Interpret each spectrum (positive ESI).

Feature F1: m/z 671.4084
very strong (> 50 %): 671.4093 [precursor] | strong (20–50 %): 444.2459 [C19H34N5O7+]; 226.1188 [C10H16N3O3+] | medium (5–20 %): 428.2874; 339.2032; 129.1023 [C6H13N2O+]; 115.0866 [C5H11N2O+]; 84.0808 [C5H10N+] | weak (≤ 5 %): 566.3670; 543.3152; 427.2196; 244.1293; 198.1239 [C9H16N3O2+]; 86.0964 [C5H12N+]
ID: C30H55N8O9+; most likely C30H54N8O9 as [M+H]+. No structure assigned. Observed at 304 s.

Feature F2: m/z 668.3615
very strong (> 50 %): 440.2503 [C20H34N5O6+]; 229.1545 [C11H21N2O3+]; 212.1028 [C9H14N3O3+] | medium (5–20 %): 668.3603 [precursor]; 651.3345 [C30H47N6O10+ loss of NH3]; 440.2158; 326.1709 [C15H24N3O5+]; 309.1445 [C15H21N2O5+]; 201.1232 [C9H17N2O3+]; 195.0763 [C9H11N2O3+]; 184.1080 [C8H14N3O2+]; 167.0814 [C8H11N2O2+] | weak (≤ 5 %): 343.1975 [C15H27N4O5+]; 86.0963 [C5H12N+]
ID: C30H50N7O10+; most likely C30H49N7O10 as [M+H]+. No structure assigned. Observed at 308 s.

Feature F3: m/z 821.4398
very strong (> 50 %): 607.3095; 550.2880; 437.2039; 385.2453; 215.1394 [C10H19N2O3+]; 169.1339 [C9H17N2O+] | strong (20–50 %): 581.3669; 409.2090; 338.1353; 272.1609 | medium (5–20 %): 522.2932; 367.2349 [C19H27N8+]; 197.1289 [C10H17N2O2+]; 155.0818 [C7H11N2O2+]
ID: C38H61N8O12+; most likely C38H60N8O12 as [M+H]+. No structure assigned. Observed at 306 s.
Structure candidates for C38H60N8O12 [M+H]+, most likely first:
0.20 CC(C)CC(NC(=O)C(NC(=O)C1CCCN1C(=O)C(CCC(=O)O)NC(=O)C1CCC(=O)N1)C(C)C)C(=O)NCC(=O)N1CCCC1C(=O)NC(C(=O)O)C(C)C (in silico)
0.80 none of these

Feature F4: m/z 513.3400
very strong (> 50 %): 513.3402 [precursor] | strong (20–50 %): 70.0651 [C4H8N+] | medium (5–20 %): 400.2560 [C18H34N5O5+]; 343.2344 [C16H31N4O4+]; 339.2394 [C17H31N4O3+]; 301.1510 [C12H21N4O5+]; 268.1657 [C13H22N3O3+]; 230.1137 [C9H16N3O4+]; 169.1337 [C9H17N2O+]; 155.0816 [C7H11N2O2+]; 147.1129 [C6H15N2O2+]; 129.1023 [C6H13N2O+]; 127.0866 [C6H11N2O+] | weak (≤ 5 %): 86.0964 [C5H12N+]
ID: C24H45N6O6+; most likely C24H44N6O6 as [M+H]+. No structure assigned. Observed at 283 s.

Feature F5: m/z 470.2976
very strong (> 50 %): 470.2978 [precursor] | strong (20–50 %): 357.2137 [C16H29N4O5+]; 211.1443 [C11H19N2O2+]; 183.1494 [C10H19N2O+]; 147.0765 [C5H11N2O3+]; 86.0964 [C5H12N+]; 70.0651 [C4H8N+] | medium (5–20 %): 324.2285 [C17H30N3O3+]; 260.1607 [C11H22N3O4+]; 130.0500 [C5H8NO3+] | weak (≤ 5 %): 339.2031 [C16H27N4O4+]; 240.1346 [C11H18N3O3+]; 129.1024 [C6H13N2O+]; 84.0444 [C4H6NO+]
ID: C22H40N5O6+; most likely C22H39N5O6 as [M+H]+. No structure assigned. Likely class: Polypeptides. Observed at 290 s.

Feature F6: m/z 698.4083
very strong (> 50 %): 528.3040 [C26H44N2O9+•]; 482.2982; 312.1923 | strong (20–50 %): 698.4092 [precursor]; 318.1665; 217.1186; 211.1445 [C11H19N2O2+]; 183.1495 [C10H19N2O+] | medium (5–20 %): 464.2877; 454.3032; 383.2297; 294.1817 [C15H24N3O3+]; 268.1660 [C13H22N3O3+]; 86.0965 [C5H12N+]
ID: C32H56N7O10+; most likely C32H55N7O10 as [M+H]+. No structure assigned. Observed at 315 s.

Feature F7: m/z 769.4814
very strong (> 50 %): 386.2483; 385.2452; 215.1393 [C10H19N2O3+] | strong (20–50 %): 216.1428 | medium (5–20 %): 273.1641; 272.1609; 155.0817 [C7H11N2O2+]; 127.0868 [C6H11N2O+] | weak (≤ 5 %): 368.2381; 367.2346; 339.2396; 268.1659; 169.1338 [C9H17N2O+]; 86.0965
ID: The ion is C36H65N8O10+. Observed at 294 s.

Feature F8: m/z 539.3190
very strong (> 50 %): 539.3198 [precursor]; 215.1394 [C10H19N2O3+]; 155.0817 [C7H11N2O2+]; 127.0868 [C6H11N2O+] | strong (20–50 %): 272.1609 [C12H22N3O4+] | medium (5–20 %): 325.1877; 297.1927 [C14H25N4O3+]; 268.1660 [C13H22N3O3+]; 250.1554 [C13H20N3O2+]; 240.1710 [C12H22N3O2+]; 212.1034 [C9H14N3O3+]; 183.1495 [C10H19N2O+]; 86.0965 [C5H12N+] | weak (≤ 5 %): 521.3091 [C25H41N6O6+ loss of H2O]
ID: C25H43N6O7+; most likely C25H42N6O7 as [M+H]+. No structure assigned. Observed at 315 s.
Structure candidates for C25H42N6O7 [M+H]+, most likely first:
0.25 CCC(C)C(NC(=O)C1CCCN1C(=O)CN)C(=O)NCC(=O)N1CCCC1C(=O)NC(C(=O)O)C(C)C
0.06 CC(C)CC(NC(=O)C1CCCN1C(=O)CN)C(=O)NCC(=O)N1CCCC1C(=O)NC(C(=O)O)C(C)C (in silico)
0.69 none of these

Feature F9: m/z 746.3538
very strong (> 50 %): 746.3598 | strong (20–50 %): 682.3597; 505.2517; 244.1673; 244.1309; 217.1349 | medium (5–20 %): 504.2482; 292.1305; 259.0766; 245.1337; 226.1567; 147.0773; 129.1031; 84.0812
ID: No annotation. Observed at 303 s.

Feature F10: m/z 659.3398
very strong (> 50 %): 345.1855; 344.1823 | strong (20–50 %): 492.2540 [C19H36N6O9+•]; 228.1063; 227.1030; 199.1081 [C9H15N2O3+]; 169.0974 [C8H13N2O2+]; 141.1024 [C7H13N2O+]; 120.0809 [C8H10N+] | medium (5–20 %): 491.2509; 317.1694; 229.1186; 200.1114; 170.1008
ID: C32H47N6O9+; most likely C32H46N6O9 as [M+H]+. No structure assigned. Observed at 322 s.
Structure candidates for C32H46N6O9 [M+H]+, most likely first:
0.23 CC(N)C(=O)N1CCCC1C(=O)NC(Cc1ccccc1)C(=O)N1CCCC1C(=O)NC(CCC(=O)O)C(=O)NC(C(=O)O)C(C)C (in silico)
0.77 none of these

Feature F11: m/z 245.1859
very strong (> 50 %): 87.0997; 86.0963 [C5H12N+] | medium (5–20 %): 70.0731; 69.0698 [C5H9+]
ID: C12H25N2O3+; most likely C12H24N2O3 as [M+H]+. No structure assigned. Observed at 286 s.
Structure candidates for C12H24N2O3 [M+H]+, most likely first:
0.06 Isoleucylisoleucine, CCC(C)C(N)C(=O)NC(C(=O)O)C(C)CC
0.05 Leucylleucine, CC(C)CC(N)C(=O)NC(CC(C)C)C(=O)O
0.05 H-Leu-Ile-OH, CCC(C)C(NC(=O)C(N)CC(C)C)C(=O)O
0.04 H-Ile-Leu-OH, CCC(C)C(N)C(=O)NC(CC(C)C)C(=O)O
0.80 none of these

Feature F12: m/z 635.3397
very strong (> 50 %): 314.1714 [C14H24N3O5+] | strong (20–50 %): 217.1185 | medium (5–20 %): 635.3408 [precursor]; 617.3301 [C30H45N6O8+ loss of H2O]; 427.2558; 419.2296; 391.2346 [C20H31N4O4+]; 341.1824 [C15H25N4O5+]; 296.1608 [C14H22N3O4+]; 86.0964 [C5H12N+] | weak (≤ 5 %): 244.1294 [C10H18N3O4+]; 211.1444 [C11H19N2O2+]; 195.1131; 183.1494
ID: C30H47N6O9+; most likely C30H46N6O9 as [M+H]+. No structure assigned. Likely class: Polypeptides. Observed at 312 s.
Structure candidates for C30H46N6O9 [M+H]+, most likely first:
0.13 CC(C)CC(NC(=O)C1CCCN1C(=O)C1CCC(=O)N1)C(=O)N1CCCC1C(=O)N1CCCC1C(=O)NC(C(=O)O)C(C)O (in silico)
0.03 CCC(C)C(NC(=O)C1CCCN1C(=O)C1CCC(=O)N1)C(=O)N1CCCC1C(=O)N1CCCC1C(=O)NC(C(=O)O)C(C)O (in silico)
0.84 none of these

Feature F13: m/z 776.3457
very strong (> 50 %): 411.1883; 340.1510; 203.1030 | strong (20–50 %): 574.2519; 546.2570; 383.1934 [C19H29NO7+•]; 197.1289 [C10H17N2O2+]; 136.0760 [C8H10NO+] | medium (5–20 %): 366.1668 [C18H20N7O2+]; 225.1238 [C11H17N2O3+] | weak (≤ 5 %): 529.2303; 312.1559; 88.0394; 86.0966 [C5H12N+]
ID: C35H50N7O13+; most likely C35H49N7O13 as [M+H]+. No structure assigned. Observed at 286 s.
Structure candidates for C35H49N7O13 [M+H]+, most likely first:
0.10 CC(C)CC(NC(=O)C1CCC(=O)N1)C(=O)NC(CC(=O)O)C(=O)NC(C)C(=O)NC(Cc1ccc(O)cc1)C(=O)N1CCCC1C(=O)NC(CO)C(=O)O (in silico)
0.90 none of these

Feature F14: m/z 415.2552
very strong (> 50 %): 229.1549 [C11H21N2O3+]; 70.0651 [C4H8N+] | strong (20–50 %): 415.2559 [precursor]; 298.1764 [C14H24N3O4+]; 280.1658 [C14H22N3O3+]; 185.0923 [C8H13N2O3+]; 167.0817 [C8H11N2O2+]; 157.0973 [C7H13N2O2+]; 86.0964 [C5H12N+] | medium (5–20 %): 231.1707 [C11H23N2O3+]; 215.1392 [C10H19N2O3+]; 173.1287 [C8H17N2O2+]; 159.1130 [C7H15N2O2+]; 72.0808 [C4H10N+]
ID: C19H35N4O6+; most likely C19H34N4O6 as [M+H]+. No structure assigned. Observed at 284 s.
Structure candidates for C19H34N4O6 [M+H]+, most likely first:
0.17 CCC(C)C(NC(=O)C(CO)NC(=O)C1CCCN1)C(=O)NC(C(=O)O)C(C)C (in silico)
0.03 CC(C)CC(NC(=O)C(CO)NC(=O)C1CCCN1)C(=O)NC(C(=O)O)C(C)C (in silico)
0.80 none of these

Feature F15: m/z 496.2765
very strong (> 50 %): 351.2030 [C17H27N4O4+]; 70.0652 [C4H8N+] | strong (20–50 %): 379.1981 [C18H27N4O5+]; 266.1137 [C12H16N3O4+]; 183.1494 [C10H19N2O+] | medium (5–20 %): 328.2234 [C16H30N3O4+]; 183.0766 [C8H11N2O3+] | weak (≤ 5 %): 496.2770 [precursor]; 478.2665 [C23H36N5O6+ loss of H2O]; 450.2714 [C22H36N5O5+ loss of CH2O2]; 238.1188; 211.1443; 169.0609 [C7H9N2O3+]; 84.0445
ID: C23H38N5O7+; most likely C23H37N5O7 as [M+H]+. No structure assigned. Observed at 286 s.
Structure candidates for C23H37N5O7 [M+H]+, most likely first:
0.08 CCC(C)C(NC(=O)C1CCCN1C(=O)CNC(=O)C1CCC(=O)N1)C(=O)NC(C(=O)O)C(C)C (in silico)
0.06 CC(C)CC(NC(=O)C1CCCN1C(=O)CNC(=O)C1CCC(=O)N1)C(=O)NC(C(=O)O)C(C)C (in silico)
0.86 none of these

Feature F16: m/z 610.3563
very strong (> 50 %): 610.3575 [precursor] | strong (20–50 %): 396.2253 [C20H32N2O6+•]; 311.2085; 215.1394 [C10H19N2O3+]; 183.1496 [C10H19N2O+] | medium (5–20 %): 482.2985; 368.2303 [C19H32N2O5+•]; 339.2035 [C18H29NO5+•]; 272.1610; 226.1190 [C10H16N3O3+]; 155.0818 [C7H11N2O2+]; 127.0868 [C6H11N2O+] | weak (≤ 5 %): 283.1408; 268.1662 [C13H22N3O3+]
ID: C28H48N7O8+; most likely C28H47N7O8 as [M+H]+. No structure assigned. Observed at 316 s.

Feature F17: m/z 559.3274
very strong (> 50 %): 559.3290 [precursor] | strong (20–50 %): 244.1660 [C11H22N3O3+] | medium (5–20 %): 315.2035; 245.1323; 226.1554 [C11H20N3O2+]; 217.1373 [C10H21N2OS+]; 169.1338 [C9H17N2O+]; 147.1130 [C6H15N2O2+]; 129.1024 [C6H13N2O+]; 86.0965 [C5H12N+]; 84.0808 [C5H10N+] | weak (≤ 5 %): 130.0865 [C6H12NO2+]; 124.1123 [C8H14N+]; 104.0529 [C4H10NS+]
ID: C25H47N6O6S+; most likely C25H46N6O6S as [M+H]+. No structure assigned. Observed at 299 s.

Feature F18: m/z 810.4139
very strong (> 50 %): 810.4156 [precursor]; 567.2937 | strong (20–50 %): 244.1292 [C10H18N3O4+]; 136.0756 [C8H10NO+] | medium (5–20 %): 549.2837; 519.2928 [C25H39N6O6+]; 432.2250; 420.2249; 391.1982; 292.1293; 231.1494 [C14H19N2O+]; 181.0972 [C9H13N2O2+]; 147.0764 [C5H11N2O3+]; 129.1021 [C6H13N2O+]
ID: C39H56N9O10+; most likely C39H55N9O10 as [M+H]+. No structure assigned. Observed at 299 s.
Structure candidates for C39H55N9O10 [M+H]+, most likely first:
0.12 NCCCCC(NC(=O)C(CCC(N)=O)NC(=O)C(N)Cc1ccc(O)cc1)C(=O)NC(Cc1ccccc1)C(=O)N1CCCC1C(=O)NC(CCC(N)=O)C(=O)O (in silico)
0.88 none of these

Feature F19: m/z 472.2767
very strong (> 50 %): 472.2769 [precursor]; 367.2345 [C18H31N4O4+]; 339.2395 [C17H31N4O3+]; 302.1714 [C13H24N3O5+]; 169.1338 [C9H17N2O+]; 70.0652 [C4H8N+] | strong (20–50 %): 268.1658 [C13H22N3O3+]; 197.1287 [C10H17N2O2+]; 155.0817 [C7H11N2O2+]; 127.0867 [C6H11N2O+]; 86.0965 [C5H12N+] | medium (5–20 %): 359.1929 [C15H27N4O6+]; 298.1765 [C14H24N3O4+]; 254.1501 [C12H20N3O3+]
ID: C21H38N5O7+; most likely C21H37N5O7 as [M+H]+. No structure assigned. Observed at 293 s.
Structure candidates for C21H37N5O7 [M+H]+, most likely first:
0.05 CC(C)CC(N)C(=O)NCC(=O)N1CCCC1C(=O)NC(C(=O)NC(CO)C(=O)O)C(C)C (in silico)
0.05 CCC(C)C(N)C(=O)NCC(=O)N1CCCC1C(=O)NC(C(=O)NC(CO)C(=O)O)C(C)C (in silico)
0.90 none of these

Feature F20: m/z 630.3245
very strong (> 50 %): 630.3254 [precursor]; 244.1295 | medium (5–20 %): 391.1984; 387.2034; 369.1928; 227.1029; 147.0766 [C5H11N2O3+]; 130.0501 [C5H8NO3+]; 129.1024 [C6H13N2O+]; 84.0808 [C5H10N+] | weak (≤ 5 %): 337.1877; 240.1346 [C11H18N3O3+]; 222.1241 [C11H16N3O2+]; 120.0809 [C8H10N+]
ID: C30H44N7O8+; most likely C30H43N7O8 as [M+H]+. No structure assigned. Observed at 285 s.
Structure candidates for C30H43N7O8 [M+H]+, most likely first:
0.23 NCCCCC(NC(=O)C1CCC(=O)N1)C(=O)NC(Cc1ccccc1)C(=O)N1CCCC1C(=O)NC(CCC(N)=O)C(=O)O (in silico)
0.77 none of these

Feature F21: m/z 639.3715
very strong (> 50 %): 342.1665 [C15H24N3O6+] | strong (20–50 %): 639.3723 [precursor]; 245.1135 | medium (5–20 %): 413.2039; 199.1807 [C11H23N2O+]; 169.0973 [C8H13N2O2+]; 86.0964 [C5H12N+] | weak (≤ 5 %): 395.2661; 227.1756; 195.1130; 141.1023 [C7H13N2O+]; 126.0549; 98.0600
ID: C30H51N6O9+; most likely C30H50N6O9 as [M+H]+. No structure assigned. Observed at 310 s.

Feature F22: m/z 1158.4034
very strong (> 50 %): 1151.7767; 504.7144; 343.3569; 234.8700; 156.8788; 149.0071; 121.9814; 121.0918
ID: Unassigned. Observed at 294 s.

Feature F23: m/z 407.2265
very strong (> 50 %): 407.2269 [precursor]; 308.1584 [C13H23N3NaO4+ loss of C5H9NO] | medium (5–20 %): 211.1055 [C8H16N2NaO3+] | weak (≤ 5 %): 195.0742; 138.0527
ID: C18H32N4NaO5+; most likely C18H32N4O5 as [M+Na]+. No structure assigned. Likely class: Polypeptides. Observed at 295 s.
Structure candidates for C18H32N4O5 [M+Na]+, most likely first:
0.12 CCC(C)C(N)C(=O)NCC(=O)N1CCCC1C(=O)NC(C(=O)O)C(C)C (in silico)
0.12 CC(C)CC(N)C(=O)NCC(=O)N1CCCC1C(=O)NC(C(=O)O)C(C)C (in silico)
0.76 none of these

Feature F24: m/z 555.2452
very strong (> 50 %): 246.1168; 245.1135 [C10H17N2O5+] | medium (5–20 %): 284.1479; 137.0791; 136.0757 [C8H10NO+]; 120.0808 [C8H10N+] | weak (≤ 5 %): 312.1427; 283.1445 [C17H19N2O2+]; 121.0841
ID: The ion is C28H35N4O8+. Likely class: Polypeptides. Observed at 290 s.

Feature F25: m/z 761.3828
very strong (> 50 %): 591.2775 [C27H39N6O9+]; 331.1613 | strong (20–50 %): 761.3840 [precursor]; 226.1185 [C10H16N3O3+] | medium (5–20 %): 314.1346 [C13H20N3O6+]; 313.1506 [C13H21N4O5+]; 261.1234 [C14H17N2O3+]; 233.1284 [C13H17N2O2+]; 216.0978 [C8H14N3O4+]; 198.1237 [C9H16N3O2+]; 115.0865 [C5H11N2O+] | weak (≤ 5 %): 494.2242 [C22H32N5O8+]; 234.1083 [C8H16N3O5+]; 217.0818 [C8H13N2O5+]
ID: C35H53N8O11+; most likely C35H52N8O11 as [M+H]+. No structure assigned. Observed at 290 s.

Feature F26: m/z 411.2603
very strong (> 50 %): 215.1394 [C10H19N2O3+]; 70.0652 [C4H8N+] | strong (20–50 %): 298.1767 [C14H24N3O4+]; 197.1288 [C10H17N2O2+]; 169.1338 [C9H17N2O+]; 153.1025 [C8H13N2O+] | medium (5–20 %): 411.2611 [precursor]; 365.2556; 181.0975 [C9H13N2O2+]; 112.1122 [C7H14N+]; 98.0965 [C6H12N+] | weak (≤ 5 %): 294.1817 [C15H24N3O3+]; 141.1388 [C8H17N2+]; 113.0711
ID: C20H35N4O5+; most likely C20H34N4O5 as [M+H]+. No structure assigned. Observed at 317 s.

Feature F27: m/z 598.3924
very strong (> 50 %): 598.3932 [precursor] | strong (20–50 %): 244.1658 [C11H22N3O3+] | medium (5–20 %): 355.2347; 355.1981 [C16H27N4O5+]; 354.2142 [C16H28N5O4+]; 199.1807 [C11H23N2O+]; 101.0710 [C4H9N2O+]; 86.0964 [C5H12N+]; 84.0444 [C4H6NO+] | weak (≤ 5 %): 227.1757 [C12H23N2O2+]; 226.1552 [C11H20N3O2+]; 147.1129 [C6H15N2O2+]; 129.1023 [C6H13N2O+]; 84.0808 [C5H10N+]
ID: C28H52N7O7+; most likely C28H51N7O7 as [M+H]+. No structure assigned. Observed at 320 s.

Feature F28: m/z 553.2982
very strong (> 50 %): 231.1171 [C18H15+]; 230.1138 [C9H16N3O4+] | medium (5–20 %): 213.0872; 133.0608 [C4H9N2O3+]; 72.0807 [C4H10N+] | weak (≤ 5 %): 330.1859; 326.2081; 235.1082; 214.0906; 73.0840
ID: C25H41N6O8+; most likely C25H40N6O8 as [M+H]+. No structure assigned. Observed at 300 s.
Structure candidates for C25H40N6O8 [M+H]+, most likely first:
0.16 CCC(C)C(NC(=O)C1CCC(=O)N1)C(=O)NC(C(=O)N1CCCC1C(=O)NC(CC(N)=O)C(=O)O)C(C)C (in silico)
0.03 CC(C)CC(NC(=O)C1CCC(=O)N1)C(=O)NC(C(=O)N1CCCC1C(=O)NC(CC(N)=O)C(=O)O)C(C)C (in silico)
0.81 none of these

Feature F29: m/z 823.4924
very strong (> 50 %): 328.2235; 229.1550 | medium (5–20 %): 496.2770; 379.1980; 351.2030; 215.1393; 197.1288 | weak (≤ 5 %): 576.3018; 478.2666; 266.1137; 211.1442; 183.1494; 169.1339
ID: Unknown. Observed at 288 s.

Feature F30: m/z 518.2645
very strong (> 50 %): 229.1550 [C11H21N2O3+] | strong (20–50 %): 70.0652 [C4H8N+] | medium (5–20 %): 360.1958; 104.0529 [C4H10NS+] | weak (≤ 5 %): 518.2652 [precursor]; 500.2545; 272.1068
ID: C22H40N5O7S+; most likely C22H39N5O7S as [M+H]+. No structure assigned. Observed at 307 s.

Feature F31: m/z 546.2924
very strong (> 50 %): 376.1874; 261.1237 [C14H17N2O3+]; 233.1288 [C13H17N2O2+] | medium (5–20 %): 431.2296; 403.2347; 279.1343 [C14H19N2O4+]; 268.1660 [C13H22N3O3+]; 143.1181 [C7H15N2O+]; 136.0759 [C8H10NO+]; 116.0707 [C5H10NO2+]; 72.0808 [C4H10N+] | weak (≤ 5 %): 546.2934 [precursor]; 171.1131 [C8H15N2O2+]
ID: C27H40N5O7+; most likely C27H39N5O7 as [M+H]+. No structure assigned. Likely class: Polypeptides. Observed at 285 s.
Structure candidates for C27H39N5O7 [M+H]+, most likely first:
0.09 CC(N)C(=O)NC(C(=O)N1CCCC1C(=O)NC(Cc1ccc(O)cc1)C(=O)N1CCCC1C(=O)O)C(C)C
0.03 CCC(C)C(NC(=O)CN)C(=O)N1CCCC1C(=O)NC(Cc1ccc(O)cc1)C(=O)N1CCCC1C(=O)O (in silico)
0.88 none of these

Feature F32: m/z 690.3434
very strong (> 50 %): 690.3429 [precursor] | strong (20–50 %): 575.3165 [C26H44N6NaO7+]; 462.2327 | medium (5–20 %): 577.2594 [C24H38N6NaO9+] | weak (≤ 5 %): 629.3266 [C29H46N6NaO8+ loss of CH3NO2]; 462.1971 [C21H28N5O7+]; 365.1796; 349.1483; 348.1534; 347.1692; 319.1742; 252.0954 [C9H15N3NaO4+]; 229.1547 [C11H21N2O3+]; 84.0807 [C5H10N+]
ID: C30H49N7NaO10+; most likely C30H49N7O10 as [M+Na]+. No structure assigned. Observed at 311 s.

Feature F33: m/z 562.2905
very strong (> 50 %): 229.1550 [C11H21N2O3+] | strong (20–50 %): 104.0530 [C4H10NS+] | medium (5–20 %): 360.1959; 203.1030 [C8H15N2O4+]; 185.0924 [C8H13N2O3+]; 175.1081 [C7H15N2O3+]; 141.0661 [C6H9N2O2+]; 130.0865 [C6H12NO2+] | weak (≤ 5 %): 316.1333; 183.1496; 157.0975; 112.0759; 74.0602
ID: C24H44N5O8S+; most likely C24H43N5O8S as [M+H]+. No structure assigned. Observed at 312 s.
Structure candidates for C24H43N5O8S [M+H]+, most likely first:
0.07 CSCCC(NC(=O)C(NC(=O)C(N)C(C)O)C(C)O)C(=O)N1CCCC1C(=O)NC(CC(C)C)C(=O)O (in silico)
0.05 CCC(C)C(NC(=O)C1CCCN1C(=O)C(CCSC)NC(=O)C(NC(=O)C(N)C(C)O)C(C)O)C(=O)O (in silico)
0.88 none of these

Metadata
Sample origin: Bifidobacterium longum
Acquired on: Orbitrap Fusion Lumos
Study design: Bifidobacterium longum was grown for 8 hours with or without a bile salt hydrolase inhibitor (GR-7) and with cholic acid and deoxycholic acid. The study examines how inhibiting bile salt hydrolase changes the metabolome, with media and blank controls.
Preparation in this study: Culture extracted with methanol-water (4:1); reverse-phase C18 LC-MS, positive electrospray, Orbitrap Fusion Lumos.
Treatment: GR-7 (bile salt hydrolase inhibitor) with cholic acid and deoxycholic acid
Method: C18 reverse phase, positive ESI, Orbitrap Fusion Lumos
Time: 8 hours
Material: culture
Extract: methanol-water (4:1)
Title: Bile salt hydrolase Inhibitor (GR-7) and Cholic acid (CA)/Deoxycholic Acid (DCA) treated Bifidobacterium Samples
MassIVE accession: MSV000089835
